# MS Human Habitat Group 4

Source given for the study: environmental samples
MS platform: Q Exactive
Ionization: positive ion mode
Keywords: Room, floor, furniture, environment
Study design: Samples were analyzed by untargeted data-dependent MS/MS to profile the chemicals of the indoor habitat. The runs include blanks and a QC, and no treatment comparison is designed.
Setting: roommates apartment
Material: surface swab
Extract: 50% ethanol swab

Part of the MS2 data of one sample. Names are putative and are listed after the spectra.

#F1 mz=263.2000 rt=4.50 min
79.055 20 C6H7+
81.070 33 C6H9+
83.086 11 C6H11+
91.056 8
93.070 37 C7H9+
95.050 10 C6H7O+
95.086 34 C7H11+
99.044 21 C5H7O2+
105.070 16 C8H9+
107.086 39 C8H11+
109.065 13 C7H9O+
109.101 17 C8H13+
111.082 8
119.086 18 C9H11+
121.101 75 C9H13+
122.105 9
123.080 10 C8H11O+
131.087 8
133.065 9 C9H9O+
133.101 11
135.080 26 C9H11O+
135.117 53 C10H15+
137.096 8 C9H13O+
145.101 11 C11H13+
147.117 11 C11H15+
149.096 11 C10H13O+
149.133 16 C11H17+
159.117 11 C12H15+
161.132 11 C12H17+
163.112 14 C11H15O+
181.123 10 C11H17O2+ (loss of C6H10)
193.086 19
205.125 9
245.190 8 C17H25O+ (loss of H2O)
247.133 15
263.200 100 C17H27O2+ (precursor)
#F2 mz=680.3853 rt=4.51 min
79.056 11
81.070 13 C6H9+
83.086 13 C6H11+
87.045 13
89.060 31 C4H9O2+
93.070 16 C7H9+
95.087 9
97.102 42 C7H13+
107.086 28 C8H11+
111.081 11 C7H11O+
121.101 18 C9H13+
125.096 70
131.087 9
133.086 12
135.081 10 C9H11O+
140.069 10
143.108 9
149.096 16 C10H13O+
153.091 14 C9H13O2+
167.109 18
171.102 14 C9H15O3+
184.073 15 C9H12O4+•
185.118 14 C10H17O3+
189.112 78 C9H17O4+
213.112 19 C11H17O4+
227.127 100 C12H19O4+
228.135 17
245.142 22 C15H19NO2+•
397.222 12 C21H33O7+
415.231 31
457.243 26 C23H37O9+
475.253 35 C23H39O10+
476.267 10
627.336 24 C32H51O12+ (loss of 2 H2O + NH3)
628.337 11
645.346 18 C32H53O13+ (loss of H2O + NH3)
#F3 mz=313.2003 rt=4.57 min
79.055 6 C6H7+
81.070 19 C6H9+
83.050 21 C5H7O+
83.086 21 C6H11+
85.065 5 C5H9O+
91.055 6 C7H7+
93.070 17 C7H9+
95.086 18 C7H11+
97.065 12 C6H9O+
97.102 9 C7H13+
101.060 90 C5H9O2+
102.063 5
107.086 20 C8H11+
109.102 14 C8H13+
111.044 100 C6H7O2+
111.081 9 C7H11O+
112.048 8
119.086 5 C9H11+
121.101 14 C9H13+
123.117 5 C9H15+
125.060 5 C7H9O2+
125.096 12
129.055 64 C6H9O3+
130.058 5
133.101 5
135.117 6 C10H15+
147.065 33 C6H11O4+
149.132 46 C11H17+
150.136 7
167.143 32 C11H19O+
168.146 6
185.153 13 C11H21O2+
277.179 6 C17H25O3+ (loss of 2 H2O)
277.215 9
279.195 7
295.189 8
#F4 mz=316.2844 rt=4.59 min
81.070 17 C6H9+
83.086 16 C6H11+
85.065 8 C5H9O+
93.070 8 C7H9+
95.086 23 C7H11+
97.065 8 C6H9O+
97.102 8 C7H13+
101.060 8 C5H9O2+
107.086 8 C8H11+
109.101 12 C8H13+
111.044 11 C6H7O2+
111.081 9 C7H11O+
113.060 26 C6H9O2+
121.101 6 C9H13+
123.117 5 C9H15+
125.096 5
129.055 12 C6H9O3+
129.091 8 C7H13O2+
131.070 6 C6H11O3+
135.117 25 C10H15+
147.065 7
153.127 35 C10H17O+
171.138 31 C10H19O2+
183.174 6 C12H23O+
237.185 10
250.253 21 C17H32N+ (loss of CH6O3)
260.237 7
262.252 7 C18H32N+ (loss of 3 H2O)
265.180 6
271.209 5
278.247 12
280.263 100 C18H34NO+ (loss of 2 H2O)
281.214 8
281.267 25
283.190 25
298.273 8 C18H36NO2+ (loss of H2O)
#F5 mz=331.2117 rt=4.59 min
79.055 3
81.070 10 C6H9+
83.050 15 C5H7O+
83.086 15 C6H11+
85.065 3
93.070 12 C7H9+
95.086 9 C7H11+
97.065 7 C6H9O+
97.102 4
99.081 2
101.060 86 C5H9O2+
102.063 5
107.086 10 C8H11+
109.101 9 C8H13+
111.044 100 C6H7O2+
111.081 8 C7H11O+
112.048 7
121.101 9 C9H13+
123.117 3
125.096 5
129.055 82 C6H9O3+
130.058 7
135.117 2
147.065 59 C6H11O4+
148.068 4
149.132 49 C11H17+
150.136 7
167.143 51 C11H19O+
168.146 8
185.153 42 C11H21O2+
186.157 7
279.231 2
295.190 15 C17H27O4+ (loss of 2 H2O)
296.193 3
313.201 9 C17H29O5+ (loss of H2O)
315.194 3
#F6 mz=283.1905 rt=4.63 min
79.055 12 C6H7+
81.070 49 C6H9+
83.050 12 C5H7O+
83.086 20 C6H11+
85.065 27 C5H9O+
93.070 27 C7H9+
95.049 13 C6H7O+
95.086 66 C7H11+
97.065 25 C6H9O+
99.044 10 C5H7O2+
99.081 12 C6H11O+
101.060 32 C5H9O2+
105.034 23 C7H5O+
107.086 30 C8H11+
109.101 28 C8H13+
111.044 45 C6H7O2+
111.081 13 C7H11O+
113.060 82 C6H9O2+
121.101 15 C9H13+
127.112 9 C8H15O+
129.055 31 C6H9O3+
131.070 9 C6H11O3+
133.101 9
135.117 89 C10H15+
136.120 12
147.067 9
149.096 13 C10H13O+
153.127 100 C10H17O+
154.130 10
170.117 9
171.138 33 C10H19O2+
237.184 12 C15H25O2+ (loss of CH2O2)
240.232 66
247.169 9 C16H23O2+ (loss of 2 H2O)
265.180 15 C16H25O3+ (loss of H2O)
267.195 12
#F7 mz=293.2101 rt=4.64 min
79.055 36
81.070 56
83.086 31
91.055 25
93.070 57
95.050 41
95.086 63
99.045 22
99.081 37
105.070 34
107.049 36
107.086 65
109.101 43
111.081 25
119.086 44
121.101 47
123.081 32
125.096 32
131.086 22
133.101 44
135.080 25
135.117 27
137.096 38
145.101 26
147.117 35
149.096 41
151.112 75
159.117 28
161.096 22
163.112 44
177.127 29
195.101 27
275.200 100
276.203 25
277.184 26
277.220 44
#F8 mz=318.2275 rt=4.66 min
79.055 7 C6H7+
81.070 47 C6H9+
83.050 10 C5H7O+
83.086 13 C6H11+
85.065 22 C5H9O+
93.070 13 C7H9+
95.049 13 C6H7O+
95.086 51 C7H11+
97.065 15 C6H9O+
97.102 9 C7H13+
101.060 43 C5H9O2+
107.086 16 C8H11+
109.101 19 C8H13+
111.044 67 C6H7O2+
111.081 10 C7H11O+
111.117 8 C8H15+
113.060 82 C6H9O2+
121.101 7 C9H13+
129.055 77 C6H9O3+
131.070 16 C6H11O3+
133.101 8
135.117 62 C10H15+
136.120 8
137.132 18 C10H17+
147.065 42 C6H11O4+
153.127 100 C10H17O+
154.130 11
155.143 9 C10H19O+
171.138 84 C10H19O2+
172.141 12
203.107 10
237.185 24 C15H25O2+ (loss of CH7NO3)
265.179 21 C16H25O3+ (loss of 2 H2O + NH3)
273.225 8
283.190 76 C16H27O4+ (loss of H2O + NH3)
284.193 16
#F9 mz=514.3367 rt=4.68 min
81.070 8 C6H9+
83.086 11 C6H11+
85.065 7 C5H9O+
89.060 26
93.070 7 C7H9+
95.086 9 C7H11+
97.102 11 C7H13+
99.044 13 C5H7O2+
100.112 11 C6H14N+
107.086 12 C8H11+
109.065 7 C7H9O+
109.101 6 C8H13+
123.080 6 C8H11O+
124.112 14 C8H14N+
125.096 21
133.086 11
133.101 7
135.080 6 C9H11O+
145.122 6 C8H17O2+
152.107 21 C9H14NO+
153.091 6 C9H13O2+
157.122 14 C9H17O2+
170.117 100 C9H16NO2+
171.123 12
171.140 6
189.114 12 C12H15NO+•
227.127 17 C12H19O4+
245.142 15 C15H19NO2+•
252.195 38 C15H26NO2+
253.199 9
270.206 7 C15H28NO3+
326.233 10 C18H32NO4+
447.346 6
461.331 6
496.327 19 C27H46NO7+ (loss of H2O)
497.333 7
#F10 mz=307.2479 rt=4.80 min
79.055 6 C6H7+
81.070 11 C6H9+
83.086 10 C6H11+
89.060 100 C4H9O2+
90.063 6
93.070 8 C7H9+
95.086 13 C7H11+
97.102 17 C7H13+
99.081 7 C6H11O+
105.070 5 C8H9+
107.071 9 C4H11O3+
107.086 11 C8H11+
109.065 5 C7H9O+
109.101 8 C8H13+
119.086 5 C9H11+
121.101 6 C9H13+
123.081 7 C8H11O+
125.096 18
133.086 40
133.101 6
135.081 6 C9H11O+
135.117 4 C10H15+
137.096 5 C9H13O+
151.097 6 C6H15O4+
151.111 5 C10H15O+
177.112 7 C8H17O4+
189.112 7
193.122 5
195.122 31 C8H19O5+
217.074 6
227.059 10
245.069 28
263.080 18
273.185 6
291.195 16
307.251 6 C16H35O5+ (precursor)
#F11 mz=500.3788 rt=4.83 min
87.045 5 C4H7O2+
89.060 100 C4H9O2+
90.063 5
113.133 4 C8H17+
117.091 6 C6H13O2+
133.086 54
134.089 5
157.159 5 C10H21O+
177.112 18 C8H17O4+
201.185 12 C12H25O2+
202.188 2
221.138 3
245.211 6 C14H29O3+
371.227 5 C16H35O9+
483.353 12 C24H51O9+ (loss of NH3)
484.355 4
500.378 2 C24H54NO9+ (precursor)
#F12 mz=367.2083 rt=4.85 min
79.055 1
81.070 1 C6H9+
83.086 1
89.060 14 C4H9O2+
93.070 1 C7H9+
95.086 1 C7H11+
97.102 1 C7H13+
107.086 1 C8H11+
109.101 1 C8H13+
113.133 1 C8H17+
121.101 1 C9H13+
125.096 1
133.086 7
135.117 1
151.096 1 C6H15O4+
157.158 1 C10H21O+
177.112 2 C8H17O4+
180.989 1
189.112 1
201.184 1 C12H25O2+
239.148 3
351.274 6
367.209 100 C18H32NaO6+ (precursor)

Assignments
F1 (263.2000): Composition C17H27O2+; not identified further. (p = 1.00)
F2 (680.3853): Composition C32H58NO14+; not identified further. (p = 0.97)
F3 (313.2003): Composition C17H29O5+; not identified further.
F4 (316.2844): Likely formula C18H37NO3 ([M+H]+, ion C18H38NO3+). (p = 0.72)
F5 (331.2117): Likely formula C17H30O6 ([M+H]+, ion C17H31O6+). (p = 0.97).
Chance of each structure for C17H30O6 [M+H]+: O=C(O)CCCCCCCCCCOC(=O)CCCCC(=O)O (in silico), p=0.08; CCCCCCCCC(CC(=O)O)OC(=O)CCCCC(=O)O (in silico), p=0.03; other, p=0.89
F6 (283.1905): Composition C16H27O4+; not identified further. (p = 0.98)
F7 (293.2101): Unassigned.
F8 (318.2275): Likely formula C16H28O5 ([M+NH4]+, ion C16H32NO5+). (p = 0.97)
F9 (514.3367): Ion formula probably C27H48NO8+. (p = 0.62)
F10 (307.2479): Likely formula C16H34O5 ([M+H]+, ion C16H35O5+). (p = 0.95).
Chance of each structure for C16H34O5 [M+H]+: CCCCCCCCOCCOCCOCCOCCO, p=0.34; other, p=0.66
F11 (500.3788): Likely formula C24H50O9 ([M+NH4]+, ion C24H54NO9+). Class: Organooxygen compounds. (p = 0.99).
Chance of each structure for C24H50O9 [M+NH4]+: CCCCCCCCOCCOCCOCCOCCOCCOCCOCCOCCO, p=0.47; CCCCC(CC)COCCOCCOCCOCCOCCOCCOCCOCCO, p=0.05; other, p=0.48
F12 (367.2083): Likely formula C18H32O6 ([M+Na]+, ion C18H32NaO6+). Another ion of the same compound would help confirm this. (p = 0.92)
